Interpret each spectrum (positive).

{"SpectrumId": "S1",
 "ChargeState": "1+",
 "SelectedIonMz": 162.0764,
 "msms": [[58.0297, 19, "C2H4NO+"], [60.0453, 52, "C2H6NO+"], [69.0344, 14, "C4H5O+"], [72.0453, 10, "C3H6NO+"], [80.0503, 7, "C5H6N+"], [81.0342, 10, "C5H5O+"], [84.0452, 15, "C4H6NO+"], [85.0292, 51, "C4H5O2+"], [86.0245, 39, "C3H4NO2+"], [97.0291, 16, "C5H5O2+"], [98.0608, 28, "C5H8NO+"], [99.0448, 6, "C5H7O2+"], [100.0399, 5, "C4H6NO2+"], [103.0398, 7, "C4H7O3+"], [114.0558, 7, "C5H8NO2+"], [116.0712, 38, "C5H10NO2+"], [126.0555, 30, "C6H8NO2+"], [127.0394, 8, "C6H7O3+"], [134.0821, 6, "C5H12NO3+"], [144.0660, 100, "C6H10NO3+"], [145.0685, 9], [162.0768, 68, "C6H12NO4+ precursor"]]}
Call: Ion formula C6H12NO4+; adduct and structure open. Estimated probability 1.00. RT 1480 s.
Ranked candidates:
- 0.11 2-amino-3,4,5,6-tetrahydroxyhexanal, NC(C=O)C(O)C(O)C(O)CO as [M+H-H2O]+
- 0.05 Glucosamine, NC1C(O)OC(CO)C(O)C1O as [M+H-H2O]+
- 0.03 3-amino-2,3-dideoxy-scyllo-inosose, NC1CC(=O)C(O)C(O)C1O as [M+H]+
- 0.81 not listed

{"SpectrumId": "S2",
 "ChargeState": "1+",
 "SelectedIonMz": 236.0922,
 "msms": [[55.0548, 6, "C4H7+"], [90.9772, 7], [93.0705, 7, "C7H9+"], [95.0498, 8, "C6H7O+"], [95.0863, 11, "C7H11+"], [107.0859, 7, "C8H11+"], [111.0448, 7, "C6H7O2+"], [122.0604, 7, "C7H8NO+"], [134.0605, 6, "C8H8NO+"], [137.0978, 6, "C9H13O+"], [149.0241, 13, "C8H5O3+"], [149.0602, 8, "C9H9O2+"], [172.9779, 6], [176.0705, 9, "C10H10NO2+"], [190.0868, 9, "C11H12NO2+"], [194.0819, 26, "C10H12NO3+"], [196.0604, 21], [218.0816, 30, "C12H12NO3+"], [219.0793, 8], [219.1135, 23], [219.1389, 6], [236.0924, 100, "C12H14NO4+ precursor"]]}
Call: Ion formula C12H14NO4+; adduct and structure open. Estimated probability 0.97. RT 1488 s.

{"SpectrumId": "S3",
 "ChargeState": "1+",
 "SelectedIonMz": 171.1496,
 "msms": [[55.0552, 8, "C4H7+"], [72.0452, 82, "C3H6NO+"], [73.0484, 3], [83.0863, 23, "C6H11+"], [84.0451, 3], [84.0813, 3], [89.0717, 99, "C3H9N2O+"], [90.0750, 4], [98.0609, 6, "C5H8NO+"], [111.0562, 5], [126.0555, 29], [126.0916, 3], [130.0863, 3], [144.0662, 5], [148.9775, 2], [153.0658, 7], [153.1028, 3], [154.0864, 2], [171.1497, 100, "C9H19N2O+ precursor"]]}
Call: Ion C9H19N2O+, likely [M+H]+ of C9H18N2O; structure open. Estimated probability 0.95. RT 1483 s.
Ranked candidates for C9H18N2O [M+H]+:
- 0.20 3-Cyclohexyl-1,1-dimethylurea, CN(C)C(=O)NC1CCCCC1
- 0.80 not listed

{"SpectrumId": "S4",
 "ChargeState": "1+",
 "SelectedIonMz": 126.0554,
 "msms": [[53.0393, 1, "C4H5+"], [80.0503, 1, "C5H6N+"], [81.0343, 1, "C5H5O+"], [108.0450, 12, "C6H6NO+"], [109.0289, 1, "C6H5O2+"], [109.0480, 1], [126.0555, 100, "C6H8NO2+ precursor"]]}
Call: Ion formula C6H8NO2+; adduct and structure open. May be an in-source fragment. Estimated probability 1.00. RT 1476 s.

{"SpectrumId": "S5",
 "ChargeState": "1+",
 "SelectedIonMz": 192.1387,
 "msms": [[58.0662, 17, "C3H8N+"], [91.0549, 13, "C7H7+"], [98.0607, 3], [105.0707, 48, "C8H9+"], [107.0865, 2], [108.0454, 3, "C6H6NO+"], [119.0498, 28, "C8H7O+"], [120.0529, 2], [122.0969, 3, "C8H12N+"], [126.0556, 3], [128.0200, 3], [133.0654, 76, "C9H9O+"], [134.0685, 7], [146.0604, 4], [147.0919, 3], [149.0227, 2], [151.0865, 3], [161.0597, 3], [164.0710, 4], [165.1028, 3], [175.0875, 6], [192.1389, 100, "C12H18NO+ precursor"]]}
Call: Ion formula C12H18NO+; adduct and structure open. Estimated probability 0.99. RT 1482 s.

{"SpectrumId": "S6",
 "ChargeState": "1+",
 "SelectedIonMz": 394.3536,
 "msms": [[57.0708, 15, "C4H9+"], [59.0499, 2], [71.0864, 17, "C5H11+"], [85.1019, 4, "C6H13+"], [89.0604, 73], [90.0637, 3], [107.0707, 8, "C4H11O3+"], [109.1017, 2], [133.0865, 20], [151.0966, 3], [177.1126, 4], [195.1234, 100, "C8H19O5+"], [196.1265, 9], [377.3281, 36, "C21H45O5+"], [378.3309, 13]]}
Call: Ion C21H48NO5+, likely [M+NH4]+ of C21H44O5; structure open. Class: Organooxygen compounds. Estimated probability 0.98. RT 1487 s.
Ranked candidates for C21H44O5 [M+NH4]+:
- 0.30 2-[2-[2-(2-tridecoxyethoxy)ethoxy]ethoxy]ethanol, CCCCCCCCCCCCCOCCOCCOCCOCCO
- 0.05 2-[2-[2-[2-(11-methyldodecoxy)ethoxy]ethoxy]ethoxy]ethanol, CC(C)CCCCCCCCCCOCCOCCOCCOCCO
- 0.65 not listed

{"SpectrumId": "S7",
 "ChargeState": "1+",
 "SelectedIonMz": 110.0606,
 "msms": [[55.0552, 1, "C4H7+"], [65.0394, 1, "C5H5+"], [67.0426, 1], [68.0503, 3, "C4H6N+"], [69.0341, 1, "C4H5O+"], [69.0454, 1], [70.0408, 2], [80.0502, 1, "C5H6N+"], [82.0661, 3, "C5H8N+"], [83.0499, 3, "C5H7O+"], [83.0611, 2], [93.0455, 2], [94.0295, 1, "C5H4NO+"], [110.0607, 100, "C6H8NO+ precursor"]]}
Call: Ion formula C6H8NO+; adduct and structure open. Estimated probability 0.95. RT 1493 s.

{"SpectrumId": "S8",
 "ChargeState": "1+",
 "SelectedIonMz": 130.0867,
 "msms": [[74.0974, 3], [84.0451, 2], [84.0815, 100, "C5H10N+"], [85.0848, 10], [103.0549, 2], [130.0868, 42, "C6H12NO2+ precursor"]]}
Call: Ion C6H12NO2+, likely [M+H]+ of C6H11NO2; structure open. Estimated probability 0.89. RT 1479 s.

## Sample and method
Species: Cyrtopodium glutiniferum
Acquired on: Q Exactive Plus
Preparation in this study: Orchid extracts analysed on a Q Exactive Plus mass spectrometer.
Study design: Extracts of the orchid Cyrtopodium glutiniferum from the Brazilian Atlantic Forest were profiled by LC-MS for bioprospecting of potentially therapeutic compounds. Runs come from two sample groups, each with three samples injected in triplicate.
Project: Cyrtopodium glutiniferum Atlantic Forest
